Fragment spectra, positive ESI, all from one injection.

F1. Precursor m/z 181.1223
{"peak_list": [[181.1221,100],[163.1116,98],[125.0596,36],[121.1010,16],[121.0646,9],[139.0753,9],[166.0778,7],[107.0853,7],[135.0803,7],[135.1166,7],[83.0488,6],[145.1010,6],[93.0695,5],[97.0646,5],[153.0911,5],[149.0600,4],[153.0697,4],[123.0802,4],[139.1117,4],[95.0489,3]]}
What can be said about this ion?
Likely formula C11H16O2 ([M+H]+, ion C11H17O2+). (p = 0.83). Eluted at 10.6 min.
Structure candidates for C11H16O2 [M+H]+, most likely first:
Dihydroactinidiolide, CC1(C)CCCC2(C)OC(=O)C=C12: 18%
4-(4-methylpent-3-enyl)-2,3-dihydropyran-6-one, CC(C)=CCCC1=CC(=O)OCC1: 5%
not listed: 77%
Annotated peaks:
181.1221: C11H17O2+ precursor
163.1116: C11H15O+ loss of H2O
153.0911: C9H13O2+ loss of C2H4
145.1010: C11H13+ loss of 2 H2O
139.0753: C8H11O2+ loss of C3H6
135.1166: C10H15+ loss of CH2O2
135.0803: C9H11O+ loss of C2H6O
125.0596: C7H9O2+ loss of C4H8
123.0802: C8H11O+ loss of C3H6O
121.1010: C9H13+ loss of C2H4O2
121.0646: C8H9O+ loss of C3H8O
107.0853: C8H11+ loss of C3H6O2
97.0646: C6H9O+ loss of C5H8O
93.0695: C7H9+ loss of C4H8O2
83.0488: C5H7O+ loss of C6H10O

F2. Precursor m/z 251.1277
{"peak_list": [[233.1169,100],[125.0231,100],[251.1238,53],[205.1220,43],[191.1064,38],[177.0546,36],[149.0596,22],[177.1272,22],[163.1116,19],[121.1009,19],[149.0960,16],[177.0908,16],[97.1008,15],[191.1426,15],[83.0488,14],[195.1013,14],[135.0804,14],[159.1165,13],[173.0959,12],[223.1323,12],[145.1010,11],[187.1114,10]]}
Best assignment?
No annotation. Eluted at 10.6 min.

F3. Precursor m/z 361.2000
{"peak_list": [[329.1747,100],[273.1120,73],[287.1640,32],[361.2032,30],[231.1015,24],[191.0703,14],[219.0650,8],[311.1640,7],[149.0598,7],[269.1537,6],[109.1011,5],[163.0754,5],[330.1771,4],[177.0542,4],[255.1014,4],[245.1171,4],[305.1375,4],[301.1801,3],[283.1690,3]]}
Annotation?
Ion formula C21H29O5+; adduct and structure open. (p = 1.00). Eluted at 10.7 min.
Annotated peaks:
361.2032: C21H29O5+ precursor
329.1747: C20H25O4+ loss of CH4O
311.1640: C20H23O3+ loss of CH6O2
287.1640: C18H23O3+ loss of C3H6O2
273.1120: C16H17O4+ loss of C5H12O
269.1537: C18H21O2+ loss of C3H8O3
231.1015: C14H15O3+ loss of C7H14O2
219.0650: C12H11O4+ loss of C9H18O
191.0703: C11H11O3+ loss of C10H18O2
163.0754: C10H11O2+ loss of C11H18O3
149.0598: C9H9O2+
109.1011: C8H13+

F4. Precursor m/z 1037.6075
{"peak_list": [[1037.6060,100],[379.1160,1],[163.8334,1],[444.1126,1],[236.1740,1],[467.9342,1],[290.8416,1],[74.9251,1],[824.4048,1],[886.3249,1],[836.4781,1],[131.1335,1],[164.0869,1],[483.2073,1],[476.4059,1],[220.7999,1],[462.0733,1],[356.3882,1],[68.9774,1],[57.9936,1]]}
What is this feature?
No confident match or formula. Eluted at 10.7 min.

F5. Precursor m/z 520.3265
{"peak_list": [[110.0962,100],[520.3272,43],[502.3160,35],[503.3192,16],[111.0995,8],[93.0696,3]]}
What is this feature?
Ion formula C29H46NO7+; adduct and structure open. (p = 0.94). Eluted at 10.7 min.
Annotated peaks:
520.3272: C29H46NO7+ precursor
502.3160: C29H44NO6+ loss of H2O
110.0962: C7H12N+

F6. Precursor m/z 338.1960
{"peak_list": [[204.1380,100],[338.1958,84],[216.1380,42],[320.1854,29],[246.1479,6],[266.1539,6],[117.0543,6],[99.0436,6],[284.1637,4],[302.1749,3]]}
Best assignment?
Ion formula C18H28NO5+; adduct and structure open. (p = 0.99). Eluted at 10.8 min.
Annotated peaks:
338.1958: C18H28NO5+ precursor
320.1854: C18H26NO4+ loss of H2O
266.1539: C18H20NO+ loss of H8O4
246.1479: C15H20NO2+ loss of C3H8O3
216.1380: C14H18NO+ loss of C4H10O4
204.1380: C13H18NO+ loss of C5H10O4
117.0543: C5H9O3+
99.0436: C5H7O2+

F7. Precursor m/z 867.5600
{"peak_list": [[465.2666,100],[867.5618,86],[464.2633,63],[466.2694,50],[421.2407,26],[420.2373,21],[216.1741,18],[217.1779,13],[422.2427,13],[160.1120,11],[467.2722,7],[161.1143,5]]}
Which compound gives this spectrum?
Unassigned. Eluted at 10.8 min.

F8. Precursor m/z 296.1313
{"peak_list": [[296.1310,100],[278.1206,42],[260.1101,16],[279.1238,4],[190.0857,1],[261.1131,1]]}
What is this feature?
Likely formula C15H21NO3S ([M+H]+, ion C15H22NO3S+). (p = 0.73). Eluted at 10.9 min.
Annotated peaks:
296.1310: C15H22NO3S+ precursor
278.1206: C15H20NO2S+ loss of H2O
260.1101: C15H18NOS+ loss of 2 H2O

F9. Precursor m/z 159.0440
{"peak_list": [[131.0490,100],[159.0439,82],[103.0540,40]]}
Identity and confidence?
Ion formula C10H7O2+; adduct and structure open. (p = 1.00). Eluted at 10.9 min.
Structure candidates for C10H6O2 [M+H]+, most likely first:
1,4-Naphthoquinone, O=C1C=CC(=O)c2ccccc21: 30%
1,2-Naphthoquinone, O=C1C=Cc2ccccc2C1=O: 21%
3-methylideneindene-1,2-dione, C=C1C(=O)C(=O)c2ccccc21: 3%
not listed: 46%
Annotated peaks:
159.0439: C10H7O2+ precursor
131.0490: C9H7O+ loss of CO
103.0540: C8H7+ loss of C2O2

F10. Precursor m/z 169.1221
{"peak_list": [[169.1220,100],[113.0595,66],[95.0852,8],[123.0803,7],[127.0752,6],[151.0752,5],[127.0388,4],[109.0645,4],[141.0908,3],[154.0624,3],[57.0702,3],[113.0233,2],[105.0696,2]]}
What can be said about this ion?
Likely formula C10H16O2 ([M+H]+, ion C10H17O2+). (p = 0.94). Eluted at 11.1 min.
Annotated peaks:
169.1220: C10H17O2+ precursor
141.0908: C8H13O2+ loss of C2H4
127.0752: C7H11O2+ loss of C3H6
123.0803: C8H11O+ loss of C2H6O
113.0595: C6H9O2+ loss of C4H8
109.0645: C7H9O+ loss of C3H8O
95.0852: C7H11+ loss of C3H6O2
57.0702: C4H9+ loss of C6H8O2

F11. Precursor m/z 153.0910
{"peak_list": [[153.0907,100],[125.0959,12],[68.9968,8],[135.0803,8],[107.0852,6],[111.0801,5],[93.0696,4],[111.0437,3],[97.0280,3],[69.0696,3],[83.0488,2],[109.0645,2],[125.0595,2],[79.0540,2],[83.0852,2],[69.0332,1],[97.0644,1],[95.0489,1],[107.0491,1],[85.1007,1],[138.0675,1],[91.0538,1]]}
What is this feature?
Likely formula C9H12O2 ([M+H]+, ion C9H13O2+). (p = 0.86). Eluted at 11.2 min.
Annotated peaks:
153.0907: C9H13O2+ precursor
135.0803: C9H11O+ loss of H2O
125.0959: C8H13O+ loss of CO
125.0595: C7H9O2+ loss of C2H4
111.0801: C7H11O+ loss of C2H2O
111.0437: C6H7O2+ loss of C3H6
109.0645: C7H9O+ loss of C2H4O
107.0852: C8H11+ loss of CH2O2
107.0491: C7H7O+ loss of C2H6O
97.0644: C6H9O+ loss of C3H4O
97.0280: C5H5O2+ loss of C4H8
95.0489: C6H7O+ loss of C3H6O
93.0696: C7H9+ loss of C2H4O2
91.0538: C7H7+ loss of C2H6O2
83.0852: C6H11+ loss of C3H2O2
83.0488: C5H7O+ loss of C4H6O
79.0540: C6H7+ loss of C3H6O2
69.0696: C5H9+ loss of C4H4O2
69.0332: C4H5O+ loss of C5H8O
68.9968: C3HO2+ loss of C6H12

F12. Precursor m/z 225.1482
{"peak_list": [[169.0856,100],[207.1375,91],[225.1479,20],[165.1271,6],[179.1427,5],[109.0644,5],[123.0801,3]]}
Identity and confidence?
Ion formula C13H21O3+; adduct and structure open. (p = 1.00). Eluted at 11.3 min.
Annotated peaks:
225.1479: C13H21O3+ precursor
207.1375: C13H19O2+ loss of H2O
179.1427: C12H19O+ loss of CH2O2
169.0856: C9H13O3+ loss of C4H8
165.1271: C11H17O+ loss of C2H4O2
109.0644: C7H9O+ loss of C6H12O2

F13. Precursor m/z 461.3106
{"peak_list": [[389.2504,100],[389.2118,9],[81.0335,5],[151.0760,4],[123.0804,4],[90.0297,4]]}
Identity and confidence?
Unassigned. Eluted at 11.4 min.

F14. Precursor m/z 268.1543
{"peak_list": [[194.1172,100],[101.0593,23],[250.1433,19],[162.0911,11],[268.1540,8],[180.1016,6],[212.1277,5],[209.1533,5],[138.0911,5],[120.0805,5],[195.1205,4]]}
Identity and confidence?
Likely formula C14H21NO4 ([M+H]+, ion C14H22NO4+). (p = 0.99). Eluted at 11.5 min.
Annotated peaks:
268.1540: C14H22NO4+ precursor
250.1433: C14H20NO3+ loss of H2O
212.1277: C11H18NO3+ loss of C3H4O
209.1533: C13H21O2+ loss of CHNO2
194.1172: C11H16NO2+ loss of C3H6O2
180.1016: C10H14NO2+ loss of C4H8O2
162.0911: C10H12NO+ loss of C4H10O3
138.0911: C8H12NO+ loss of C6H10O3
120.0805: C8H10N+ loss of C6H12O4
101.0593: C5H9O2+ loss of C9H13NO2

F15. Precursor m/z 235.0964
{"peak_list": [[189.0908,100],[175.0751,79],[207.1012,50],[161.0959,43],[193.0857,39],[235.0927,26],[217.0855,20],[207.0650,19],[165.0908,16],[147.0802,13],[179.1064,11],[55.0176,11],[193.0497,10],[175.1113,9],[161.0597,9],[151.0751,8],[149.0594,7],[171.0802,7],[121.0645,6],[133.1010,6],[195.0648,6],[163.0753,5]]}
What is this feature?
Ion formula C13H15O4+; adduct and structure open. (p = 1.00). Eluted at 11.5 min.
Annotated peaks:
217.0855: C13H13O3+ loss of H2O
207.1012: C12H15O3+ loss of CO
207.0650: C11H11O4+ loss of C2H4
195.0648: C10H11O4+ loss of C3H4
193.0857: C11H13O3+ loss of C2H2O
193.0497: C10H9O4+ loss of C3H6
189.0908: C12H13O2+ loss of CH2O2
179.1064: C11H15O2+ loss of C2O2
175.0751: C11H11O2+ loss of C2H4O2
171.0802: C12H11O+ loss of CH2O2 + H2O
165.0908: C10H13O2+ loss of C3H2O2
163.0753: C10H11O2+ loss of C3H4O2
161.0959: C11H13O+ loss of C2H2O3
161.0597: C10H9O2+ loss of C3H6O2
151.0751: C9H11O2+ loss of C4H4O2
149.0594: C9H9O2+ loss of C4H6O2
147.0802: C10H11O+ loss of C3H4O3
133.1010: C10H13+ loss of C3H2O4
121.0645: C8H9O+ loss of C5H6O3
55.0176: C3H3O+ loss of C10H12O3

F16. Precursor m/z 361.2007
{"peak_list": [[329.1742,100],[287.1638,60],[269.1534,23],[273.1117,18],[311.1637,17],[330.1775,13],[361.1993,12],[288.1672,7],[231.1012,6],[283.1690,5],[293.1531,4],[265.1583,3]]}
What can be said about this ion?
Likely formula C21H28O5 ([M+H]+, ion C21H29O5+). (p = 0.96). Eluted at 11.7 min.
Annotated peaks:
361.1993: C21H29O5+ precursor
329.1742: C20H25O4+ loss of CH4O
311.1637: C20H23O3+ loss of CH6O2
287.1638: C18H23O3+ loss of C3H6O2
283.1690: C19H23O2+ loss of C2H6O3
273.1117: C16H17O4+ loss of C5H12O
269.1534: C18H21O2+ loss of C3H8O3
231.1012: C14H15O3+ loss of C7H14O2

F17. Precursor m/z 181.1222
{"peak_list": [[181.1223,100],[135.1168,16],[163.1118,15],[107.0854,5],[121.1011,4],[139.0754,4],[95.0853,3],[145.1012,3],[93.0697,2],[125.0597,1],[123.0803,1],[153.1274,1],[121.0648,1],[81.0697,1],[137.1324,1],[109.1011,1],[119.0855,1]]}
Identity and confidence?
C11H16O2, seen as [M+H]+. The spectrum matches Dihydroactinidiolide, CC1(C)CCCC2(C)OC(=O)C=C12 (MSI level 2). Compound class: Benzofurans. Eluted at 11.7 min.
Annotated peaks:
181.1223: C11H17O2+ precursor
163.1118: C11H15O+ loss of H2O
153.1274: C10H17O+ loss of CO
145.1012: C11H13+ loss of 2 H2O
139.0754: C8H11O2+ loss of C3H6
137.1324: C10H17+ loss of CO2
135.1168: C10H15+ loss of CH2O2
125.0597: C7H9O2+ loss of C4H8
123.0803: C8H11O+ loss of C3H6O
121.1011: C9H13+ loss of C2H4O2
119.0855: C9H11+ loss of C2H6O2
109.1011: C8H13+ loss of C3H4O2
107.0854: C8H11+ loss of C3H6O2
95.0853: C7H11+ loss of C4H6O2
93.0697: C7H9+ loss of C4H8O2
81.0697: C6H9+ loss of C5H8O2

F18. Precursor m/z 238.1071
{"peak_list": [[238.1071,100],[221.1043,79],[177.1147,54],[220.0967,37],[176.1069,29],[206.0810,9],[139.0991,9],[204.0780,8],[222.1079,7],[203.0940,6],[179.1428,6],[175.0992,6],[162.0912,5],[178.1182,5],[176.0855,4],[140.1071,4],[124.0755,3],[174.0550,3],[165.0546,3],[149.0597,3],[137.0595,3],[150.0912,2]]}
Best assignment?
Likely formula C12H15NO4 ([M+H]+, ion C12H16NO4+). (p = 0.81). Eluted at 11.8 min.
Annotated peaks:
238.1071: C12H16NO4+ precursor
221.1043: C12H15NO3+•
220.0967: C12H14NO3+ loss of H2O
206.0810: C11H12NO3+ loss of CH4O
177.1147: C11H15NO+•
176.1069: C11H14NO+ loss of CH2O3
162.0912: C10H12NO+ loss of C2H4O3
140.1071: C8H14NO+ loss of C4H2O3
124.0755: C7H10NO+ loss of C5H6O3

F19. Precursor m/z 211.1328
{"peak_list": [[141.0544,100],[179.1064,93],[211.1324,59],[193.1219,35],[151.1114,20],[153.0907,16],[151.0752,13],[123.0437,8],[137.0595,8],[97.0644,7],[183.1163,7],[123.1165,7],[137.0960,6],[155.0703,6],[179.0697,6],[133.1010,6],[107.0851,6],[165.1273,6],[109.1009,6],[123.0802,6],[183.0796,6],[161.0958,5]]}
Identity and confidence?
Ion formula C12H19O3+; adduct and structure open. (p = 1.00). Eluted at 11.8 min.
Annotated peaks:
211.1324: C12H19O3+ precursor
193.1219: C12H17O2+ loss of H2O
179.1064: C11H15O2+ loss of CH4O
165.1273: C11H17O+ loss of CH2O2
161.0958: C11H13O+ loss of CH6O2
155.0703: C8H11O3+ loss of C4H8
153.0907: C9H13O2+ loss of C3H6O
151.1114: C10H15O+ loss of C2H4O2
151.0752: C9H11O2+ loss of C3H8O
141.0544: C7H9O3+ loss of C5H10
137.0960: C9H13O+ loss of C3H6O2
137.0595: C8H9O2+ loss of C4H10O
133.1010: C10H13+ loss of C2H6O3
123.1165: C9H15+ loss of C3H4O3
123.0802: C8H11O+ loss of C4H8O2
123.0437: C7H7O2+ loss of C5H12O
109.1009: C8H13+ loss of C4H6O3
107.0851: C8H11+ loss of C4H8O3
97.0644: C6H9O+ loss of C6H10O2

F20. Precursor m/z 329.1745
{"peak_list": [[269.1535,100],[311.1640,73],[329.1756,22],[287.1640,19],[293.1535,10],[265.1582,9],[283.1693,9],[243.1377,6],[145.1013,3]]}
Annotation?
Ion formula C20H25O4+; adduct and structure open. (p = 1.00). Eluted at 11.8 min.
Annotated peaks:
329.1756: C20H25O4+ precursor
311.1640: C20H23O3+ loss of H2O
293.1535: C20H21O2+ loss of 2 H2O
287.1640: C18H23O3+ loss of C2H2O
283.1693: C19H23O2+ loss of CH2O2
269.1535: C18H21O2+ loss of C2H4O2
265.1582: C19H21O+ loss of CH2O2 + H2O
243.1377: C16H19O2+ loss of C4H6O2

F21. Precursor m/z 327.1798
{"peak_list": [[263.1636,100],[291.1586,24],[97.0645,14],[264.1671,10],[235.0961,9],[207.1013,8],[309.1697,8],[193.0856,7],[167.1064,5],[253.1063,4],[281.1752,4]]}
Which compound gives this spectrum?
Ion formula C17H27O6+; adduct and structure open. (p = 0.99). Eluted at 11.9 min.
Annotated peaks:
309.1697: C17H25O5+ loss of H2O
291.1586: C17H23O4+ loss of 2 H2O
263.1636: C16H23O3+ loss of CH2O2 + H2O
253.1063: C13H17O5+ loss of C4H10O
207.1013: C12H15O3+ loss of C5H12O3
193.0856: C11H13O3+ loss of C6H14O3
167.1064: C10H15O2+ loss of C7H12O4
97.0645: C6H9O+

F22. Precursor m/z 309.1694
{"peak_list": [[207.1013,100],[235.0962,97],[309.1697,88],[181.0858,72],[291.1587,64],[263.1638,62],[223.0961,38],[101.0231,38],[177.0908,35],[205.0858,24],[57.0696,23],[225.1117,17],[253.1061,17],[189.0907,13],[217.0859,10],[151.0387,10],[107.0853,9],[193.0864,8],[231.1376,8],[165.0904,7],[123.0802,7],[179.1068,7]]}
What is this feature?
Ion formula C17H25O5+; adduct and structure open. (p = 0.99). Eluted at 11.9 min.
Annotated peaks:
309.1697: C17H25O5+ precursor
291.1587: C17H23O4+ loss of H2O
263.1638: C16H23O3+ loss of CH2O2
253.1061: C13H17O5+ loss of C4H8
235.0962: C13H15O4+ loss of C4H10O
231.1376: C15H19O2+ loss of C2H6O3
225.1117: C12H17O4+ loss of C5H8O
223.0961: C12H15O4+ loss of C5H10O
207.1013: C12H15O3+ loss of C5H10O2
205.0858: C12H13O3+ loss of C5H12O2
193.0864: C11H13O3+ loss of C6H12O2
189.0907: C12H13O2+ loss of C5H12O3
181.0858: C10H13O3+ loss of C7H12O2
179.1068: C11H15O2+ loss of C6H10O3
177.0908: C11H13O2+ loss of C6H12O3
165.0904: C10H13O2+ loss of C7H12O3
151.0387: C8H7O3+ loss of C9H18O2
123.0802: C8H11O+ loss of C9H14O4
107.0853: C8H11+
101.0231: C4H5O3+
57.0696: C4H9+

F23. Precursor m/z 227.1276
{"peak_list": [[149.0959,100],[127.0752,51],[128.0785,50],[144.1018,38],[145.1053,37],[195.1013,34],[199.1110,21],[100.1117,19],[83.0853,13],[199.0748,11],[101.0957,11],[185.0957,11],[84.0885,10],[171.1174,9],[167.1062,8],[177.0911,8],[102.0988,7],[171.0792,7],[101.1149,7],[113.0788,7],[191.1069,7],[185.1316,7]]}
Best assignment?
Likely formula C12H18O4 ([M+H]+, ion C12H19O4+). (p = 0.96). Eluted at 11.9 min.
Annotated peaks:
195.1013: C11H15O3+ loss of CH4O
191.1069: C12H15O2+ loss of 2 H2O
177.0911: C11H13O2+ loss of CH6O2
167.1062: C10H15O2+ loss of C2H4O2
149.0959: C10H13O+ loss of C2H6O3
127.0752: C7H11O2+ loss of C5H8O2
101.0957: C6H13O+ loss of C6H6O3
83.0853: C6H11+ loss of C6H8O4

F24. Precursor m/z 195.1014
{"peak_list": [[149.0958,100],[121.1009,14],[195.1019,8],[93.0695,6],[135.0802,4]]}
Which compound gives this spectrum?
Ion formula C11H15O3+; adduct and structure open. (p = 1.00). Eluted at 11.9 min.
Annotated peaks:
195.1019: C11H15O3+ precursor
149.0958: C10H13O+ loss of CH2O2
121.1009: C9H13+ loss of C2H2O3
93.0695: C7H9+ loss of C4H6O3

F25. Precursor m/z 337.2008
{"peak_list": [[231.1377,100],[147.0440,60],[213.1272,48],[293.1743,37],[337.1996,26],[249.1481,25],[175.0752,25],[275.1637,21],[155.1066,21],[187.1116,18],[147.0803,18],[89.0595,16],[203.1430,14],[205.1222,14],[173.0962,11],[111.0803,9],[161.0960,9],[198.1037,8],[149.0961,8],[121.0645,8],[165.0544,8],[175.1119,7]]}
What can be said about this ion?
Tentative composition C19H29O5+. (p = 0.78). Eluted at 12.1 min.
Annotated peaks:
337.1996: C19H29O5+ precursor
293.1743: C17H25O4+ loss of C2H4O
275.1637: C17H23O3+ loss of C2H6O2
249.1481: C15H21O3+ loss of C4H8O2
231.1377: C15H19O2+ loss of C4H10O3
205.1222: C13H17O2+ loss of C6H12O3
203.1430: C14H19O+ loss of C5H10O4
187.1116: C13H15O+ loss of C6H14O4
175.1119: C12H15O+ loss of C7H14O4
175.0752: C11H11O2+ loss of C8H18O3
173.0962: C12H13O+ loss of C7H16O4
165.0544: C9H9O3+ loss of C10H20O2
161.0960: C11H13O+ loss of C8H16O4
155.1066: C9H15O2+ loss of C10H14O3
149.0961: C10H13O+ loss of C9H16O4
147.0803: C10H11O+ loss of C9H18O4
147.0440: C9H7O2+ loss of C10H22O3
121.0645: C8H9O+
111.0803: C7H11O+

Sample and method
Sample origin: Ostreopsis
MS platform: LTQ Orbitrap Elite
Material: culture supernatant
Extract: PPL solid phase extraction at pH 2
Project: Non-targted LC-MS/MS of Ostreopsis exometabolome from culture PPL extracts and PLTX standard
MassIVE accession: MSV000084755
